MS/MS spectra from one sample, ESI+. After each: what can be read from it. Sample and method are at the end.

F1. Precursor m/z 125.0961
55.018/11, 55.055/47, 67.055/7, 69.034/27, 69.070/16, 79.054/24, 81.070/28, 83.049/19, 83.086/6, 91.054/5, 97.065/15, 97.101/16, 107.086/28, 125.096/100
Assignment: Composition C8H13O+; not identified further. Retention 250 s.
Annotated peaks: 55.018 C3H3O+; 55.055 C4H7+; 67.055 C5H7+; 69.034 C4H5O+; 69.070 C5H9+; 79.054 C6H7+; 81.070 C6H9+; 83.049 C5H7O+; 83.086 C6H11+; 91.054 C7H7+; 97.065 C6H9O+; 97.101 C7H13+; 107.086 C8H11+; 125.096 C8H13O+ (precursor)

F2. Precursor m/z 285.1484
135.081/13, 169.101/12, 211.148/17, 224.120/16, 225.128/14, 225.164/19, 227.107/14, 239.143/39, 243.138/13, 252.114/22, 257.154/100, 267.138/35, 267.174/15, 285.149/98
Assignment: Composition C18H21O3+; not identified further. Retention 250 s.
Annotated peaks: 135.081 C9H11O+; 169.101 C13H13+; 211.148 C16H19+; 224.120 C16H16O+•; 225.128 C16H17O+; 227.107 C15H15O2+; 239.143 C17H19O+; 243.138 C16H19O2+; 252.114 C17H16O2+•; 257.154 C17H21O2+; 267.138 C18H19O2+; 285.149 C18H21O3+ (precursor)

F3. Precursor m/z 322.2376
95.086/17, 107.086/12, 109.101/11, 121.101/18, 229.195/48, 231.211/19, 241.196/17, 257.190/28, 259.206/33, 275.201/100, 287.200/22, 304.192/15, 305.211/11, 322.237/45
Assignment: Composition C19H32NO3+; not identified further. Retention 250 s.
Annotated peaks: 95.086 C7H11+; 107.086 C8H11+; 109.101 C8H13+; 229.195 C17H25+; 231.211 C17H27+; 241.196 C18H25+; 257.190 C18H25O+; 259.206 C18H27O+; 275.201 C18H27O2+; 287.200 C19H27O2+; 305.211 C19H29O3+; 322.237 C19H32NO3+ (precursor)

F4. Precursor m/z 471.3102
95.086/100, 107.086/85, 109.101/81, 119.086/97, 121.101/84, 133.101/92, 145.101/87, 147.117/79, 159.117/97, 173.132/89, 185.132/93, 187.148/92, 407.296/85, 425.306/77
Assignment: No confident match or formula. Retention 251 s.

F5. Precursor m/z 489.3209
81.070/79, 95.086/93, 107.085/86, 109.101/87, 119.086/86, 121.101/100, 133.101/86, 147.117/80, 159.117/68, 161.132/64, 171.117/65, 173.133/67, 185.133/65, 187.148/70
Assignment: Ion formula probably C29H45O6+. Another ion of the same compound would help confirm this. Retention 252 s.
Annotated peaks: 81.070 C6H9+; 95.086 C7H11+; 107.085 C8H11+; 109.101 C8H13+; 119.086 C9H11+; 185.133 C14H17+

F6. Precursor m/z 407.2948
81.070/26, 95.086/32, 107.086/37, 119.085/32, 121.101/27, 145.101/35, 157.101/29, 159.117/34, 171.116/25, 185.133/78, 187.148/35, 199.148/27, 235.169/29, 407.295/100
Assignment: Ion formula probably C28H39O2+. May be an in-source fragment of F4. Retention 252 s.
Annotated peaks: 81.070 C6H9+; 95.086 C7H11+; 107.086 C8H11+; 119.085 C9H11+; 185.133 C14H17+; 199.148 C15H19+; 235.169 C15H23O2+; 407.295 C28H39O2+ (precursor)

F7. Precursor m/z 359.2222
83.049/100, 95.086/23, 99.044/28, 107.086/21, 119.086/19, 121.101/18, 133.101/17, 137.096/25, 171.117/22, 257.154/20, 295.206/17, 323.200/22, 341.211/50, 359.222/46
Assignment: Composition C22H31O4+; not identified further. Retention 254 s.
Annotated peaks: 83.049 C5H7O+; 95.086 C7H11+; 99.044 C5H7O2+; 107.086 C8H11+; 119.086 C9H11+; 137.096 C9H13O+; 257.154 C17H21O2+; 295.206 C21H27O+; 323.200 C22H27O2+; 341.211 C22H29O3+; 359.222 C22H31O4+ (precursor)

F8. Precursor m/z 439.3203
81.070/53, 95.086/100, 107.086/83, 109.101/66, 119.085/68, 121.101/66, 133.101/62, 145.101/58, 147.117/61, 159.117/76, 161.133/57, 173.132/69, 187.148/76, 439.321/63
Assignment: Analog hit: enoxolone | CC1(C(=O)O)CCC2(C)CCC3(C)C(=CC(=O)C4C5(C)CCC(O)C(C)(C)C5CCC43C)C2C1 | [M+H-H2O]+ | delta -14.0157 | -CH2. 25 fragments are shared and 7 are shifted. That gives C29H43O3+. The link is tentative. Retention 257 s.
Annotated peaks: 81.070 C6H9+; 95.086 C7H11+; 107.086 C8H11+; 109.101 C8H13+; 119.085 C9H11+; 439.321 C29H43O3+ (precursor)

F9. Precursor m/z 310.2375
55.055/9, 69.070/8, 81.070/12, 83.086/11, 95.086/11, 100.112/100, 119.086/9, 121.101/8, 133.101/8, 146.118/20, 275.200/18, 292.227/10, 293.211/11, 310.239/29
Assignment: Composition C18H32NO3+; not identified further. Retention 258 s.
Annotated peaks: 55.055 C4H7+; 69.070 C5H9+; 81.070 C6H9+; 83.086 C6H11+; 95.086 C7H11+; 100.112 C6H14N+; 119.086 C9H11+; 146.118 C7H16NO2+; 275.200 C18H27O2+; 292.227 C18H30NO2+; 293.211 C18H29O3+; 310.239 C18H32NO3+ (precursor)

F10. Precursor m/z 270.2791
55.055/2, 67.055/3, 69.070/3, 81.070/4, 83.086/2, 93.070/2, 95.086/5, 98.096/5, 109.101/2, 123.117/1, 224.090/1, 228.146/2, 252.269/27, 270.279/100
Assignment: Ion C17H36NO+, likely [M+H]+ of C17H35NO; structure open. Retention 258 s.
Annotated peaks: 55.055 C4H7+; 67.055 C5H7+; 69.070 C5H9+; 81.070 C6H9+; 83.086 C6H11+; 93.070 C7H9+; 95.086 C7H11+; 98.096 C6H12N+; 109.101 C8H13+; 252.269 C17H34N+; 270.279 C17H36NO+ (precursor)

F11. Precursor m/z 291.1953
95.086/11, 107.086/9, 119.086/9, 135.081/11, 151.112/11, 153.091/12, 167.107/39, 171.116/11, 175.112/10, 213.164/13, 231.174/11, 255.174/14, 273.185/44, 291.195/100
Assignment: Composition C18H27O3+; not identified further. Retention 259 s.
Annotated peaks: 95.086 C7H11+; 107.086 C8H11+; 119.086 C9H11+; 135.081 C9H11O+; 151.112 C10H15O+; 153.091 C9H13O2+; 167.107 C10H15O2+; 175.112 C12H15O+; 213.164 C16H21+; 231.174 C16H23O+; 255.174 C18H23O+; 273.185 C18H25O2+; 291.195 C18H27O3+ (precursor)

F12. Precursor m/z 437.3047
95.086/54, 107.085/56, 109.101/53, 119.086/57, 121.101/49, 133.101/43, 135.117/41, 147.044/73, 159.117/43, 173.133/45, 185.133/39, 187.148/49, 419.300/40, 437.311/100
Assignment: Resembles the [M+H-H2O]+ spectrum of enoxolone (CC1(C(=O)O)CCC2(C)CCC3(C)C(=CC(=O)C4C5(C)CCC(O)C(C)(C)C5CCC43C)C2C1, m/z 453.3363); the precursor differs by -CH4. 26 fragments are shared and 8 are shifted. Ion formula C29H41O3+. The link is tentative. Retention 260 s.
Annotated peaks: 95.086 C7H11+; 107.085 C8H11+; 109.101 C8H13+; 119.086 C9H11+; 185.133 C14H17+

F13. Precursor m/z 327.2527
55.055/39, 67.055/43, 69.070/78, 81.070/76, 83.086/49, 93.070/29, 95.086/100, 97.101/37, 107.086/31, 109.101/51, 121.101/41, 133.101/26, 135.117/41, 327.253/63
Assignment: Composition C19H35O4+; not identified further. Retention 260 s.
Annotated peaks: 55.055 C4H7+; 67.055 C5H7+; 69.070 C5H9+; 81.070 C6H9+; 83.086 C6H11+; 93.070 C7H9+; 95.086 C7H11+; 97.101 C7H13+; 107.086 C8H11+; 109.101 C8H13+; 327.253 C19H35O4+ (precursor)

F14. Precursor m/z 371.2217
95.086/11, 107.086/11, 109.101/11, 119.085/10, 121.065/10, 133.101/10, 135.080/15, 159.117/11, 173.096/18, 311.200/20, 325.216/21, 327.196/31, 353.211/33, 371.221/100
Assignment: Composition C23H31O4+; not identified further. Retention 262 s.
Annotated peaks: 95.086 C7H11+; 107.086 C8H11+; 109.101 C8H13+; 119.085 C9H11+; 121.065 C8H9O+; 135.080 C9H11O+; 173.096 C12H13O+; 311.200 C21H27O2+; 325.216 C22H29O2+; 327.196 C21H27O3+; 353.211 C23H29O3+; 371.221 C23H31O4+ (precursor)

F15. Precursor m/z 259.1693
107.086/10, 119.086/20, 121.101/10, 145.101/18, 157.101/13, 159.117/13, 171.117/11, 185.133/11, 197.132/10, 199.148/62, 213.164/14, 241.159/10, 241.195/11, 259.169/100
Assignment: Composition C17H23O2+; not identified further. Retention 263 s.
Annotated peaks: 107.086 C8H11+; 119.086 C9H11+; 185.133 C14H17+; 197.132 C15H17+; 199.148 C15H19+; 213.164 C16H21+; 241.159 C17H21O+; 259.169 C17H23O2+ (precursor)

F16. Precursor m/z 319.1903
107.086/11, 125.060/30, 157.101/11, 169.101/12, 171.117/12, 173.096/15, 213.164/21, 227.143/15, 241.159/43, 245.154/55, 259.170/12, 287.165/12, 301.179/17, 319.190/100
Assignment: Composition C19H27O4+; not identified further. Retention 263 s.
Annotated peaks: 107.086 C8H11+; 125.060 C7H9O2+; 169.101 C13H13+; 173.096 C12H13O+; 213.164 C16H21+; 227.143 C16H19O+; 241.159 C17H21O+; 245.154 C16H21O2+; 259.170 C17H23O2+; 287.165 C18H23O3+; 301.179 C19H25O3+; 319.190 C19H27O4+ (precursor)

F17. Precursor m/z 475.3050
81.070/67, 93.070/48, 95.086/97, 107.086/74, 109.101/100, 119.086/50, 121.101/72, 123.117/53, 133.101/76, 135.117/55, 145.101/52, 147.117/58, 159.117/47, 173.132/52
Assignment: Composition C28H43O6+; not identified further. Another ion of the same compound would help confirm this. Retention 264 s.
Annotated peaks: 81.070 C6H9+; 93.070 C7H9+; 95.086 C7H11+; 107.086 C8H11+; 109.101 C8H13+; 119.086 C9H11+

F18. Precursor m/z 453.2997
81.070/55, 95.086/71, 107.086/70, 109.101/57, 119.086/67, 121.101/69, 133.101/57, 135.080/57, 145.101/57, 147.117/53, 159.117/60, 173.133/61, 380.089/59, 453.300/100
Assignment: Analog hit: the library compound | CC1(C(=O)O)CCC2(C)CCC3(C)C(=C2C1)CC(=O)C1C2(C)CCC(=O)C(C)(C)C2CCC13C | [M+H]+ | delta -16.0313 | -CH4. (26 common, 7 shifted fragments) That gives C29H40O4 ([M+H]+). The link is tentative. Retention 264 s.
Annotated peaks: 81.070 C6H9+; 95.086 C7H11+; 107.086 C8H11+; 109.101 C8H13+; 119.086 C9H11+; 135.080 C9H11O+; 453.300 C29H41O4+ (precursor)

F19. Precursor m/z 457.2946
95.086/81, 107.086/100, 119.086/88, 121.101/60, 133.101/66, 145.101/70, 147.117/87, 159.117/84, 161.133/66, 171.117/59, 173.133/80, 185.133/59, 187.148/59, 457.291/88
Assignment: No annotation. Retention 264 s.

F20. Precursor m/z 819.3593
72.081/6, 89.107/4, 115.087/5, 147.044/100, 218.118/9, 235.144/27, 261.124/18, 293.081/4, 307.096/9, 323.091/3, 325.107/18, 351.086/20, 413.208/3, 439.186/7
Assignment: Not annotated. Retention 265 s.

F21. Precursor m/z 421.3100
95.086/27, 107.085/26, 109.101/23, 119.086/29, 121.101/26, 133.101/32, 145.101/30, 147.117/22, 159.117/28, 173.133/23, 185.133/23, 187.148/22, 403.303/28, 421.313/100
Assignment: Composition C29H41O2+; not identified further. Retention 266 s.
Annotated peaks: 95.086 C7H11+; 107.085 C8H11+; 109.101 C8H13+; 119.086 C9H11+; 185.133 C14H17+; 421.313 C29H41O2+ (precursor)

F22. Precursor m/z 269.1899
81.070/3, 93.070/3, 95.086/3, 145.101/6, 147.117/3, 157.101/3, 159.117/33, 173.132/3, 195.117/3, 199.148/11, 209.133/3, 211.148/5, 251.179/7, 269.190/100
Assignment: Composition C19H25O+; not identified further. Likely class: Steroids and steroid derivatives. Retention 267 s.
Annotated peaks: 81.070 C6H9+; 93.070 C7H9+; 95.086 C7H11+; 195.117 C15H15+; 199.148 C15H19+; 209.133 C16H17+; 211.148 C16H19+; 251.179 C19H23+; 269.190 C19H25O+ (precursor)

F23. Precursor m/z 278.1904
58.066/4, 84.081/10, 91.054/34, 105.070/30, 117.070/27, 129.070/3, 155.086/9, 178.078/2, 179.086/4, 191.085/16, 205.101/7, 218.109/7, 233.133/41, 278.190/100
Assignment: Neutral formula C20H23N ([M+H]+); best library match Amitriptyline, SMILES CN(C)CCC=C1c2ccccc2CCc2ccccc21. Class: Dibenzocycloheptenes. Retention 267 s.
Annotated peaks: 58.066 C3H8N+ dimethyliminium; 84.081 C5H10N+; 91.054 C7H7+ benzyl/tropylium; 105.070 C8H9+; 117.070 C9H9+; 129.070 C10H9+; 155.086 C12H11+; 179.086 C14H11+; 191.085 C15H11+; 205.101 C16H13+; 218.109 C17H14+•; 233.133 C18H17+; 278.190 C20H24N+ (precursor)

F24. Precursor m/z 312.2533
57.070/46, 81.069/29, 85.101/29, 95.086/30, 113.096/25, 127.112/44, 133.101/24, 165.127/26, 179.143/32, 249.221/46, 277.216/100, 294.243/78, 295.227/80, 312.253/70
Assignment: Composition C18H34NO3+; not identified further. Retention 268 s.
Annotated peaks: 57.070 C4H9+; 81.069 C6H9+; 85.101 C6H13+; 95.086 C7H11+; 113.096 C7H13O+; 127.112 C8H15O+; 165.127 C11H17O+; 179.143 C12H19O+; 249.221 C17H29O+; 277.216 C18H29O2+; 294.243 C18H32NO2+; 295.227 C18H31O3+; 312.253 C18H34NO3+ (precursor)

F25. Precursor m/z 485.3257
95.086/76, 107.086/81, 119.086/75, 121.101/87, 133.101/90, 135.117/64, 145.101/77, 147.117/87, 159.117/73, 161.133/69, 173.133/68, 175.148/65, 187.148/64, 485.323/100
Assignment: Not annotated. Retention 269 s.

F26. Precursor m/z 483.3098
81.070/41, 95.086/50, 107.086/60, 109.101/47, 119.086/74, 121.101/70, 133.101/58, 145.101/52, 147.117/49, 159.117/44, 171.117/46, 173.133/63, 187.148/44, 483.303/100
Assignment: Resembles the [M+H]+ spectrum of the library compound (CC1(C(=O)O)CCC2(C)CCC3(C)C(=C2C1)CC(=O)C1C2(C)CCC(=O)C(C)(C)C2CCC13C, m/z 469.3312); the precursor differs by +O -H2. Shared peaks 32, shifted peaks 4. So [M+H]+ of C30H42O5. Likely change: CH2 oxidized to a carbonyl. The formula is firmer than the structure. Retention 269 s.
Annotated peaks: 81.070 C6H9+; 95.086 C7H11+; 107.086 C8H11+; 109.101 C8H13+; 119.086 C9H11+

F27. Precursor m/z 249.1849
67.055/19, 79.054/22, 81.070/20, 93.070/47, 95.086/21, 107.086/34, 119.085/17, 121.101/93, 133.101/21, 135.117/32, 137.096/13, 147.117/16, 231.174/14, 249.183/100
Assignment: Unassigned. Retention 269 s.

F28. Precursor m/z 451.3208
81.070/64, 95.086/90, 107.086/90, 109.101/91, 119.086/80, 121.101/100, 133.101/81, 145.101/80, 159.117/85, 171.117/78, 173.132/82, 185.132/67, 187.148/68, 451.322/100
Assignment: Composition C30H43O3+; not identified further. Retention 271 s.
Annotated peaks: 81.070 C6H9+; 95.086 C7H11+; 107.086 C8H11+; 109.101 C8H13+; 119.086 C9H11+; 185.132 C14H17+; 451.322 C30H43O3+ (precursor)

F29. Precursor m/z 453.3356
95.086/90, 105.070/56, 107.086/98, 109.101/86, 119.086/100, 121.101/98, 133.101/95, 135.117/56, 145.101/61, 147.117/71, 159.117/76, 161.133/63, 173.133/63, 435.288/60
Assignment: Composition C30H45O3+; not identified further. Retention 273 s.
Annotated peaks: 95.086 C7H11+; 105.070 C8H9+; 107.086 C8H11+; 109.101 C8H13+; 119.086 C9H11+

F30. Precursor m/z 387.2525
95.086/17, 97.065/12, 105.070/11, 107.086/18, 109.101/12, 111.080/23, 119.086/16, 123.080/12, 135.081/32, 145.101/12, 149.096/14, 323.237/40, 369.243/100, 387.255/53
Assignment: Composition C24H35O4+; not identified further. Retention 274 s.
Annotated peaks: 95.086 C7H11+; 97.065 C6H9O+; 105.070 C8H9+; 107.086 C8H11+; 109.101 C8H13+; 111.080 C7H11O+; 119.086 C9H11+; 123.080 C8H11O+; 135.081 C9H11O+; 149.096 C10H13O+; 323.237 C23H31O+; 369.243 C24H33O3+; 387.255 C24H35O4+ (precursor)

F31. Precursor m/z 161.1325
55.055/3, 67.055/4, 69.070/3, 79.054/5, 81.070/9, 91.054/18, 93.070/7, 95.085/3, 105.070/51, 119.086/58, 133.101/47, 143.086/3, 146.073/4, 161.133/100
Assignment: Composition C12H17+; not identified further. Retention 274 s.
Annotated peaks: 55.055 C4H7+; 67.055 C5H7+; 69.070 C5H9+; 79.054 C6H7+; 81.070 C6H9+; 91.054 C7H7+; 93.070 C7H9+; 95.085 C7H11+; 105.070 C8H9+; 119.086 C9H11+

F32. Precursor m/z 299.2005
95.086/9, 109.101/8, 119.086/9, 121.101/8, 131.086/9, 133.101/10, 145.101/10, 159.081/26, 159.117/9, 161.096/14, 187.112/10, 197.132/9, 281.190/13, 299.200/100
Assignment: Composition C20H27O2+; not identified further. Retention 275 s.
Annotated peaks: 95.086 C7H11+; 109.101 C8H13+; 119.086 C9H11+; 159.081 C11H11O+; 161.096 C11H13O+; 187.112 C13H15O+; 197.132 C15H17+; 281.190 C20H25O+; 299.200 C20H27O2+ (precursor)

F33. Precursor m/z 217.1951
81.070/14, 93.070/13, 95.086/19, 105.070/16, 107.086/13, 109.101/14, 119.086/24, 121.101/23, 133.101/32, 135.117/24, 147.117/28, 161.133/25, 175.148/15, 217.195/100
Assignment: Composition C16H25+; not identified further. Retention 275 s.
Annotated peaks: 81.070 C6H9+; 93.070 C7H9+; 95.086 C7H11+; 105.070 C8H9+; 107.086 C8H11+; 109.101 C8H13+; 119.086 C9H11+; 217.195 C16H25+ (precursor)

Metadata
Source given for the study: environmental samples
Mass spectrometer: Q Exactive
Sample: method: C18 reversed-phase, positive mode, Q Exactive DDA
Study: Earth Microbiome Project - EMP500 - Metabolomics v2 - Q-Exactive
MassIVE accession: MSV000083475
